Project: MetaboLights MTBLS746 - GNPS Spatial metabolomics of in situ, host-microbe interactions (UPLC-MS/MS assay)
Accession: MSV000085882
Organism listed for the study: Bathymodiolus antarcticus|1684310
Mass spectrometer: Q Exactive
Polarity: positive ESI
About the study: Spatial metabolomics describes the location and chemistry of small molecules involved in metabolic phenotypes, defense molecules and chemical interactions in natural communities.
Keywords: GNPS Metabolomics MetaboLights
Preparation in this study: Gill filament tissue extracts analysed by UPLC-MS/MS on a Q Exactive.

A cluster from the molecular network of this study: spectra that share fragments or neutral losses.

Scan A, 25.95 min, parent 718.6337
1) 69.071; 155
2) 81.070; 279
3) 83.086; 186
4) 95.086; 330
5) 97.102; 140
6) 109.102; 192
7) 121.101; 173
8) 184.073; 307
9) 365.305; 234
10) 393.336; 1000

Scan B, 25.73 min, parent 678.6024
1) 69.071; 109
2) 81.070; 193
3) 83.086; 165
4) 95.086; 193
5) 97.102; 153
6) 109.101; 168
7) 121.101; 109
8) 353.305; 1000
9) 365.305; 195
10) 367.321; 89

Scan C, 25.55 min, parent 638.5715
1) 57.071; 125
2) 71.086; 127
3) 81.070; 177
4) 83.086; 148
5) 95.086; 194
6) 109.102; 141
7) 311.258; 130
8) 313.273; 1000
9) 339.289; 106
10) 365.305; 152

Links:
B = C +C3H4 (40.031)
A = C +C6H8 (80.062)

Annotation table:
C: Lipid: DG 36:2 (C39H72O5, [M+NH4]+).
B: diacylglycerol; DG 19:1_20:2; C42H76O5; [M+NH4]+. Double-bond positions are not determined.
A: Lipid: DG 20:2_22:2 (C45H80O5, [M+NH4]+).
